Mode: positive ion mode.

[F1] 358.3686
- small (up to 15%): 340.3591 [C22H46NO+ loss of H2O], 326.1385, 303.7820, 164.9209, 109.1012 [C8H13+], 106.0868, 102.0918, 96.9223, 88.0763, 85.1022 [C6H13+], 71.0864 [C5H11+], 70.0660, 57.0707 [C4H9+]
- large (over 50%): 358.3689 [C22H48NO2+ (precursor)]
Call: Ion formula C22H48NO2+; adduct and structure open. RT = 23.8 min

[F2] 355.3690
- small (up to 15%): 339.3470, 338.3412, 283.1759, 95.0861 [C7H11+], 89.0603, 81.0705 [C6H9+], 72.0815 [C4H10N+], 71.0865 [C5H11+], 58.0660, 57.0706 [C4H9+]
- medium (15 to 50%): 325.3298, 73.0293
- large (over 50%): 355.3694 [C22H47N2O+ (precursor)], 324.3270 [C21H42NO+ loss of CH5N]
Call: Likely formula C22H46N2O ([M+H]+, ion C22H47N2O+). RT = 23.8 min.
Possible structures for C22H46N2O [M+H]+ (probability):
  0.34 N-[3-(methylamino)propyl]octadecanamide, CCCCCCCCCCCCCCCCCC(=O)NCCCNC
  0.66 other

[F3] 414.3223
- small (up to 15%): 398.2989, 272.1581, 133.0861, 93.0704 [C7H9+], 91.0546 [C7H7+], 90.9774
- medium (15 to 50%): 397.2963 [C23H41O5+ loss of NH3], 165.0920 [C10H13O2+], 121.0653 [C8H9O+], 89.0604, 85.1021 [C6H13+], 71.0865 [C5H11+], 57.0708 [C4H9+]
- large (over 50%): 271.1548 [C14H23O5+]
Call: Likely formula C23H40O5 ([M+NH4]+, ion C23H44NO5+). RT = 23.9 min.
Possible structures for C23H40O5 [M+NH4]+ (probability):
  0.30 CCCCCCC(C)(C)c1ccc(OCCOCCOCCOCCO)cc1
  0.70 other

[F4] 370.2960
- small (up to 15%): 353.2695, 325.3294, 228.1322, 133.0861, 122.0686, 98.9197, 93.0706 [C7H9+], 57.0708 [C4H9+]
- medium (15 to 50%): 165.0919 [C10H13O2+], 121.0654 [C8H9O+], 89.0604, 85.1019 [C6H13+], 71.0864 [C5H11+]
- large (over 50%): 227.1285 [C12H19O4+]
Call: Likely formula C21H36O4 ([M+NH4]+, ion C21H40NO4+). Likely class: Phenol ethers. RT = 23.9 min.
Possible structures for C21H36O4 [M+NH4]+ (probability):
  0.30 CCCCCCC(C)(C)c1ccc(OCCOCCOCCO)cc1
  0.70 other

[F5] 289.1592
- small (up to 15%): 267.0596, 243.1149, 228.0930, 165.0699 [C13H9+], 121.0653 [C8H9O+], 105.0704 [C8H9+]
- medium (15 to 50%): 258.1361, 242.1100 [C19H14+•], 229.1016 [C18H13+ loss of C3H8O], 141.0700 [C11H9+], 129.0704 [C10H9+]
- large (over 50%): 257.1334 [C20H17+ loss of CH4O], 179.0860 [C14H11+], 91.0549 [C7H7+]
Call: Ion formula C21H21O+; adduct and structure open. RT = 23.9 min

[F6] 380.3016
- small (up to 15%): 380.2999 [C19H42NO6+ (precursor)], 363.3136, 363.2728, 336.2838, 177.1129 [C8H17O4+], 88.0768
- medium (15 to 50%): 133.0864 [C6H13O3+], 85.1020 [C6H13+], 71.0864 [C5H11+], 57.0708 [C4H9+]
- large (over 50%): 335.2805 [C18H39O5+ loss of CH3NO], 195.1234 [C8H19O5+], 89.0605 [C4H9O2+], 73.0293 [C3H5O2+]
Call: Likely formula C19H38O6 ([M+NH4]+, ion C19H42NO6+). Likely class: Carboxylic acids and derivatives. RT = 24.1 min.
Possible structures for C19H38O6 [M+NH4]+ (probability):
  0.18 CCCCCCCCCCOCCOCCOCCOCCOC=O (in silico)
  0.82 other

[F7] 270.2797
- small (up to 15%): 253.1183, 228.1473, 207.1133, 189.1031, 159.1580, 126.0556, 102.0921 [C5H12NO+], 88.0765 [C4H10NO+], 71.0865 [C5H11+], 60.0454 [C2H6NO+], 57.0709 [C4H9+]
- medium (15 to 50%): 158.1545 [C9H20NO+], 135.0034
- large (over 50%): 270.2801 [C17H36NO+ (precursor)]
Call: Likely formula C17H35NO ([M+H]+, ion C17H36NO+). RT = 24.1 min

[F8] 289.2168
- small (up to 15%): 271.2066 [C19H27O+ loss of H2O], 267.0601, 265.0447, 193.1225 [C12H17O2+ loss of C7H12], 167.1067 [C10H15O2+], 153.0916 [C9H13O2+], 95.0861 [C7H11+], 91.0549 [C7H7+], 81.0706 [C6H9+], 67.0551 [C5H7+]
- medium (15 to 50%): 125.0603 [C7H9O2+], 111.0446 [C6H7O2+], 109.1016 [C8H13+]
- large (over 50%): 289.2167 [C19H29O2+ (precursor)]
Call: Ion formula C19H29O2+; adduct and structure open. RT = 24.1 min

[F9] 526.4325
- small (up to 15%): 510.4131, 509.4122, 328.2056, 227.2016, 177.1124, 103.0399, 87.0447 [C4H7O2+], 85.1017 [C6H13+], 71.0862 [C5H11+], 57.0706 [C4H9+]
- medium (15 to 50%): 526.4384 [C27H60NO8+ (precursor)], 133.0865
- large (over 50%): 327.2021, 89.0605
Call: Likely formula C27H56O8 ([M+NH4]+, ion C27H60NO8+). Likely class: Organooxygen compounds. RT = 24.2 min.
Possible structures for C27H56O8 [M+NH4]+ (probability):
  0.19 CCCCCCCCCCCCCOCCOCCOCCOCCOCCOCCOCCO
  0.10 CCCCCCCCCCCC(C)OCCOCCOCCOCCOCCOCCOCCO (in silico)
  0.71 other

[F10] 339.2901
- medium (15 to 50%): 209.1652, 151.1489 [C11H19+], 149.1326 [C11H17+], 137.0965 [C9H13O+], 123.1173 [C9H15+], 121.1015 [C9H13+], 111.0810 [C7H11O+], 83.0861 [C6H11+], 81.0707 [C6H9+]
- large (over 50%): 339.2914 [C21H39O3+ (precursor)], 321.2801 [C21H37O2+ loss of H2O], 109.1018 [C8H13+], 95.0863 [C7H11+], 69.0708 [C5H9+]
Call: Ion formula C21H39O3+; adduct and structure open. RT = 24.2 min

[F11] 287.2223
- small (up to 15%): 204.1317, 185.1179 [C10H17O3+], 126.0547, 111.1172 [C8H15+], 97.1017 [C7H13+], 95.0859, 93.0704 [C7H9+], 81.0707 [C6H9+], 69.0707 [C5H9+], 67.0549
- medium (15 to 50%): 245.1754 [C13H25O4+ loss of C3H6], 139.1122 [C9H15O+], 121.1017 [C9H13+]
- large (over 50%): 203.1284 [C10H19O4+ loss of C6H12]
Call: Likely formula C16H30O4 ([M+H]+, ion C16H31O4+). Likely class: Fatty Acyls. RT = 24.2 min.
Possible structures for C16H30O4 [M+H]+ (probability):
  0.30 Diisopropyl sebacate, CC(C)OC(=O)CCCCCCCCC(=O)OC(C)C
  0.70 other

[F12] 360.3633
- small (up to 15%): 269.3043, 185.0800, 129.0187, 92.0582, 69.0704
- medium (15 to 50%): 268.3009 [C18H38N+ loss of C7H8], 58.0661 [C3H8N+]
- large (over 50%): 360.3637 [C25H46N+ (precursor)], 91.0550 [C7H7+]
Call: Cetalkonium, CCCCCCCCCCCCCCCC[N+](C)(C)Cc1ccccc1 or a close isomer (C25H46N, [M]+). Likely class: Benzene and substituted derivatives. RT = 24.4 min.
Possible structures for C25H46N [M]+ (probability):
  0.97 Cetalkonium, CCCCCCCCCCCCCCCC[N+](C)(C)Cc1ccccc1
  0.03 other

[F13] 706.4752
- small (up to 15%): 565.5166, 291.2329 [C19H31O2+], 247.2065 [C17H27O+], 147.0810 [C10H11O+], 133.0866 [C6H13O3+], 121.0653 [C8H9O+], 91.0549, 89.0604 [C4H9O2+], 87.0447 [C4H7O2+], 85.1021 [C6H13+], 57.0709 [C4H9+]
- medium (15 to 50%): 71.0864 [C5H11+]
- large (over 50%): 706.4754 [C36H68NO12+ (precursor)], 73.0293 [C3H5O2+]
Call: Likely formula C36H64O12 ([M+NH4]+, ion C36H68NO12+). RT = 24.5 min.
Possible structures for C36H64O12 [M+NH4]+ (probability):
  0.15 CCCCCCCCCc1ccc(OCCOCCOCCOCCOCCOCCOCCOCCOCCOCCOC=O)cc1 (in silico)
  0.08 CCCCCCCCCc1ccc(OCCOCCOCCOCCOCCOCCOCCOCCOCCOCC(=O)OC)cc1
  0.07 CCCCCCCCCc1ccc(OCCOCCOCCOCCOCCOCCOCCOCCOCCOCCC(=O)O)cc1
  0.70 other

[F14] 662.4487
- small (up to 15%): 617.4276, 291.2332 [C19H31O2+], 247.2070 [C17H27O+], 147.0811 [C10H11O+], 133.0867 [C6H13O3+], 121.0655 [C8H9O+], 87.0447 [C4H7O2+], 85.1020 [C6H13+], 69.0706, 57.0708 [C4H9+]
- medium (15 to 50%): 89.0605 [C4H9O2+], 71.0865 [C5H11+]
- large (over 50%): 662.4494 [C34H64NO11+ (precursor)], 73.0293 [C3H5O2+]
Call: Likely formula C34H60O11 ([M+NH4]+, ion C34H64NO11+). Likely class: Benzene and substituted derivatives. RT = 24.5 min.
Possible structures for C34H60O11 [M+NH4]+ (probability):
  0.14 CCCCCCCCCc1ccc(OCCOCCOCCOCCOCCOCCOCCOCCOCCOC=O)cc1 (in silico)
  0.13 CCCCCCCCCc1ccc(OCCOCCOCCOCCOCCOCCOCCOCCOCCC(=O)O)cc1
  0.05 CCCCCCCCCc1ccc(OCCOCCOCCOCCOCCOCCOCCOCCOCC(=O)OC)cc1
  0.68 other

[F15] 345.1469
- small (up to 15%): 243.2622, 217.0304, 107.9673, 100.9793
- medium (15 to 50%): 345.1457 [C18H26KO4+ (precursor)]
- large (over 50%): 107.0499 [C7H7O+], 90.9774
Call: Likely formula C18H26O4 ([M+K]+, ion C18H26KO4+). Likely class: Benzene and substituted derivatives. This ion alone may not settle the call. RT = 24.6 min

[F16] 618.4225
- small (up to 15%): 574.4045, 573.4024, 291.2352, 247.2067 [C17H27O+], 149.0964 [C10H13O+], 133.0864 [C6H13O3+], 85.1019 [C6H13+], 74.0326, 57.0708 [C4H9+]
- medium (15 to 50%): 121.0654 [C8H9O+], 89.0605 [C4H9O2+], 71.0864 [C5H11+]
- large (over 50%): 618.4244 [C32H60NO10+ (precursor)], 73.0293 [C3H5O2+]
Call: Level 3: related to the [M+NH4]+ ion of Nonoxynol-9, CCCCCCCCCc1ccc(OCCOCCOCCOCCOCCOCCOCCOCCOCCO)cc1, with -CH4 (-16.0313 Da). (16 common, 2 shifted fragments) Formula C32H56O10, [M+NH4]+. Treat the relationship as a lead only. RT = 24.6 min

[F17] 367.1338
- small (up to 15%): 363.0611, 115.0550, 59.0500
- medium (15 to 50%): 367.1340 [C25H19O3+ (precursor)], 198.0636, 141.0703 [C11H9+]
- large (over 50%): 197.0603 [C13H9O2+]
Call: Likely formula C25H18O3 ([M+H]+, ion C25H19O3+). Likely class: Benzene and substituted derivatives. RT = 24.8 min.
Possible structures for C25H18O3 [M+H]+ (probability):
  0.46 bis(4-phenoxyphenyl)methanone, O=C(c1ccc(Oc2ccccc2)cc1)c1ccc(Oc2ccccc2)cc1
  0.03 bis[4-(4-hydroxyphenyl)phenyl]methanone, O=C(c1ccc(-c2ccc(O)cc2)cc1)c1ccc(-c2ccc(O)cc2)cc1
  0.51 other

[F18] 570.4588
- small (up to 15%): 497.3707, 372.2314, 336.2235, 177.1124 [C8H17O4+], 134.0900, 107.0711, 90.9776, 90.0638, 87.0448 [C4H7O2+], 73.0654
- medium (15 to 50%): 570.4588 [C29H64NO9+ (precursor)]
- large (over 50%): 371.2283, 133.0865 [C6H13O3+], 89.0605 [C4H9O2+]
Call: Likely formula C29H60O9 ([M+NH4]+, ion C29H64NO9+). Likely class: Organooxygen compounds. RT = 24.8 min.
Possible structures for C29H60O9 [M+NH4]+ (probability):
  0.26 CCCCCCCCCCCC(C)OCCOCCOCCOCCOCCOCCOCCOCCO
  0.14 CCCCCCCCCCCCCOCCOCCOCCOCCOCCOCCOCCOCCO
  0.04 CCCCCCCCCCC(CC)OCCOCCOCCOCCOCCOCCOCCOCCO (in silico)
  0.03 CCCCCCC(CCCCCC)OCCOCCOCCOCCOCCOCCOCCOCCO (in silico)
  0.53 other

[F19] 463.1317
- small (up to 15%): 355.0701 [C19H10F3N2O2+], 281.0534 [C16H7F2N2O+], 227.0228
- medium (15 to 50%): 300.0640, 297.0826 [C17H15NO2S+•], 283.0318 [C15H9NO3S+•], 259.9163, 226.0439, 167.0558, 123.9411, 91.0580 [C4H11S+]
- large (over 50%): 299.0621 [C16H13NO3S+•], 225.0435, 223.0636 [C14H9NO2+•]
Call: Ion formula C23H22F3N2O3S+; adduct and structure open. RT = 25.0 min

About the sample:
Source: Cyrtopodium glutiniferum
Instrument: Q Exactive Plus
Preparation in this study: Orchid extracts analysed on a Q Exactive Plus mass spectrometer.
Data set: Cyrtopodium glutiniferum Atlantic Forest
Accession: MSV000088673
